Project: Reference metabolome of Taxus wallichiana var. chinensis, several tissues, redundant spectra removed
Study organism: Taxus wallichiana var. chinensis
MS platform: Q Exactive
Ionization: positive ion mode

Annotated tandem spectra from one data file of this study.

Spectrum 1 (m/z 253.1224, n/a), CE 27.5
strong (>30%): 253.1219 [precursor] 225.1274 [C16H17O+ (loss of CO)] 131.0857 [C10H11+]
medium (5-30%): 238.0985 [C16H14O2+•] 235.1114 [C17H15O+ (loss of H2O)] 220.0883 [C16H12O+•] 211.1121 [C15H15O+ (loss of C2H2O)] 211.0758 [C14H11O2+ (loss of C3H6)] 210.1038 [C15H14O+•] 209.0955 [C15H13O+ (loss of C2H4O)] 207.1170 [C16H15+ (loss of CH2O2)] 197.1323 [C15H17+ (loss of C2O2)] 197.0964 [C14H13O+ (loss of C3H4O)] 196.0882 [C14H12O+•] 195.0804 [C14H11O+ (loss of C3H6O)] 193.1023 [C15H13+ (loss of C2H4O2)] 192.0932 [C15H12+•] 183.1166 [C14H15+ (loss of C3H2O2)] 183.0805 [C13H11O+ (loss of C4H6O)] 182.1091 [C14H14+•] 181.1012 [C14H13+ (loss of C3H4O2)] 169.1013 [C13H13+ (loss of C4H4O2)] 155.0854 [C12H11+ (loss of C5H6O2)] 143.0851 [C11H11+] 134.0966 91.0550 [C7H7+] 81.0342 [C5H5O+]
weak (<5%): 167.0855 [C13H11+ (loss of C4H6O2)]
What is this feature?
Composition C17H17O2+; not identified further. Confidence 1.00.

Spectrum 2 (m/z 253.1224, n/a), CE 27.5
strong (>30%): 253.1221 [precursor] 225.1273 [C16H17O+ (loss of CO)] 211.1116 [C15H15O+ (loss of C2H2O)]
medium (5-30%): 238.0996 [C16H14O2+•] 235.1120 [C17H15O+ (loss of H2O)] 210.1040 [C15H14O+•] 207.1169 [C16H15+ (loss of CH2O2)] 197.1324 [C15H17+ (loss of C2O2)] 197.0957 [C14H13O+ (loss of C3H4O)] 196.0883 [C14H12O+•] 193.1010 [C15H13+ (loss of C2H4O2)] 192.0935 [C15H12+•] 183.1170 [C14H15+ (loss of C3H2O2)] 179.0857 [C14H11+ (loss of C3H6O2)] 178.0769 169.1011 [C13H13+ (loss of C4H4O2)] 155.0853 [C12H11+ (loss of C5H6O2)]
weak (<5%): 220.0883 211.1478 209.0956 [C15H13O+ (loss of C2H4O)] 195.0806 [C14H11O+ (loss of C3H6O)] 183.0806 [C13H11O+ (loss of C4H6O)] 182.1092 181.1013 [C14H13+ (loss of C3H4O2)] 167.0853 [C13H11+ (loss of C4H6O2)] 165.0696 [C13H9+ (loss of C4H8O2)] 141.0696 [C11H9+] 69.0341 [C4H5O+]
Best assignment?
Composition C17H17O2+; not identified further. Confidence 1.00.

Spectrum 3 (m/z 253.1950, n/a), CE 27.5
strong (>30%): 253.1951 [precursor]
medium (5-30%): 225.1270 211.1481 [C16H19+ (loss of C3H6)] 211.1121 210.1407 [C16H18+•] 197.1326 [C15H17+ (loss of C4H8)] 195.1163 [C15H15+ (loss of C4H10)] 183.1167 [C14H15+ (loss of C5H10)] 171.1165 [C13H15+ (loss of C6H10)] 169.1011 [C13H13+ (loss of C6H12)] 159.1171 [C12H15+ (loss of C7H10)] 157.1011 [C12H13+ (loss of C7H12)] 155.0854 [C12H11+ (loss of C7H14)] 145.1012 [C11H13+] 143.0857 [C11H11+] 133.1012 [C10H13+] 131.0855 [C10H11+] 119.0855 [C9H11+] 109.1015 [C8H13+] 105.0703 [C8H9+] 95.0862 [C7H11+] 81.0705 [C6H9+]
weak (<5%): 225.1639 [C17H21+ (loss of C2H4)] 185.1329 [C14H17+ (loss of C5H8)] 181.1015 [C14H13+ (loss of C5H12)] 147.1169 [C11H15+] 69.0706 [C5H9+] 55.0550 [C4H7+]
Identity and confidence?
Composition C19H25+; not identified further. Confidence 1.00.

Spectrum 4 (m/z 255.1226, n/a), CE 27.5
strong (>30%): 166.0624 [C9H10O3+•] 138.0676 [C8H10O2+•] 131.0492 [C9H7O+] 109.0288 [C6H5O2+] 83.0863 [C6H11+]
medium (5-30%): 255.1211 [precursor] 181.0860 [C10H13O3+ (loss of C3H6O2)] 163.0753 [C10H11O2+ (loss of C3H8O3)] 151.0752 [C9H11O2+] 137.0597 [C8H9O2+] 127.0387 [C6H7O3+] 123.0443 [C7H7O2+] 121.0650 [C8H9O+] 119.0495 [C8H7O+] 110.0367 [C6H6O2+•] 103.0547 [C8H7+] 93.0705 [C7H9+] 91.0548 [C7H7+] 81.0341 [C5H5O+] 75.0448 [C3H7O2+] 57.0344 [C3H5O+] 55.0552 [C4H7+]
weak (<5%): 223.0757 179.0706 135.0804 124.0522 111.0442 109.0651
What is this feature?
Likely formula C13H18O5 ([M+H]+, ion C13H19O5+). Confidence 0.86.

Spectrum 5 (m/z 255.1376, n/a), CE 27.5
strong (>30%): 255.1376 [precursor]
medium (5-30%): 237.1269 [C17H17O+ (loss of H2O)] 227.1425 [C16H19O+ (loss of CO)] 222.1034 [C16H14O+•] 213.1269 [C15H17O+ (loss of C2H2O)] 213.0907 [C14H13O2+ (loss of C3H6)] 211.1113 [C15H15O+ (loss of C2H4O)] 209.1325 [C16H17+ (loss of CH2O2)] 199.1481 [C15H19+ (loss of C2O2)] 195.1164 [C15H15+ (loss of C2H4O2)] 194.1089 [C15H14+•] 185.1322 [C14H17+ (loss of C3H2O2)] 185.0961 [C13H13O+ (loss of C4H6O)] 181.1008 [C14H13+ (loss of C3H6O2)] 171.0800 [C12H11O+ (loss of C5H8O)] 167.0855 [C13H11+ (loss of C4H8O2)] 159.0801 [C11H11O+ (loss of C6H8O)] 157.1014 [C12H13+ (loss of C5H6O2)] 119.0856 [C9H11+]
weak (<5%): 227.1063 [C15H15O2+ (loss of C2H4)] 199.1116 [C14H15O+ (loss of C3H4O)] 197.0957 [C14H13O+ (loss of C3H6O)] 193.1013 [C15H13+ (loss of C2H6O2)] 171.1166 [C13H15+ (loss of C4H4O2)] 155.0854 [C12H11+] 143.0855 [C11H11+] 83.0495 [C5H7O+] 81.0703 [C6H9+]
Identity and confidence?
Composition C17H19O2+; not identified further. Confidence 0.95.

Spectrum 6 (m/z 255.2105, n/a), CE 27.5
strong (>30%): 255.2106 [precursor]
medium (5-30%): 213.1638 [C16H21+ (loss of C3H6)] 199.1482 [C15H19+ (loss of C4H8)] 185.1326 [C14H17+ (loss of C5H10)] 173.1323 [C13H17+ (loss of C6H10)] 171.1167 [C13H15+ (loss of C6H12)] 161.1324 [C12H17+ (loss of C7H10)] 159.1168 [C12H15+ (loss of C7H12)] 157.1013 [C12H13+ (loss of C7H14)] 147.1167 [C11H15+] 145.1014 [C11H13+] 143.0854 [C11H11+] 133.1013 [C10H13+] 131.0858 [C10H11+] 121.1015 [C9H13+] 119.0858 [C9H11+] 109.1018 [C8H13+] 107.0861 [C8H11+] 105.0704 [C8H9+] 95.0862 [C7H11+] 93.0704 [C7H9+] 81.0704 [C6H9+]
weak (<5%): 187.1483 [C14H19+ (loss of C5H8)] 175.1475 [C13H19+ (loss of C6H8)] 135.1168 [C10H15+] 123.1169 [C9H15+] 69.0705 [C5H9+] 55.0551 [C4H7+]
Annotation?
Composition C19H27+; not identified further. Confidence 0.99.

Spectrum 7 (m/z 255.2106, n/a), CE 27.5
strong (>30%): 255.2106 [precursor]
medium (5-30%): 213.1651 199.1480 [C15H19+ (loss of C4H8)] 185.1324 [C14H17+ (loss of C5H10)] 173.1326 [C13H17+ (loss of C6H10)] 171.1171 [C13H15+ (loss of C6H12)] 161.1325 [C12H17+ (loss of C7H10)] 159.1173 [C12H15+ (loss of C7H12)] 157.1010 [C12H13+ (loss of C7H14)] 147.1171 [C11H15+] 145.1012 [C11H13+] 143.0855 [C11H11+] 135.1167 [C10H15+] 133.1013 [C10H13+] 121.1011 [C9H13+] 119.0858 [C9H11+] 109.1014 [C8H13+] 107.0858 [C8H11+] 105.0703 [C8H9+] 95.0860 [C7H11+] 93.0702 [C7H9+]
weak (<5%): 227.1792 [C17H23+ (loss of C2H4)] 187.1475 [C14H19+ (loss of C5H8)] 123.1169 [C9H15+] 97.1014 [C7H13+] 81.0704 [C6H9+] 69.0705 [C5H9+] 55.0550 [C4H7+]
Which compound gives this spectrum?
Composition C19H27+; not identified further. Confidence 1.00.

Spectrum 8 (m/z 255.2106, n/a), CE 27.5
strong (>30%): 255.2107 [precursor]
medium (5-30%): 213.1642 [C16H21+ (loss of C3H6)] 199.1478 [C15H19+ (loss of C4H8)] 185.1323 [C14H17+ (loss of C5H10)] 173.1321 [C13H17+ (loss of C6H10)] 171.1166 [C13H15+ (loss of C6H12)] 161.1325 [C12H17+ (loss of C7H10)] 159.1172 [C12H15+ (loss of C7H12)] 157.1015 [C12H13+ (loss of C7H14)] 147.1168 [C11H15+] 145.1011 [C11H13+] 143.0856 [C11H11+] 133.1012 [C10H13+] 121.1013 [C9H13+] 119.0857 [C9H11+] 109.1016 [C8H13+] 107.0858 [C8H11+] 105.0703 [C8H9+] 95.0860 [C7H11+]
weak (<5%): 240.1864 187.1487 [C14H19+ (loss of C5H8)] 135.1169 [C10H15+] 131.0855 [C10H11+] 93.0702 [C7H9+] 83.0860 [C6H11+] 81.0705 [C6H9+] 69.0706 [C5H9+] 55.0550 [C4H7+]
Identity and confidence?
Composition C19H27+; not identified further. Confidence 0.99.
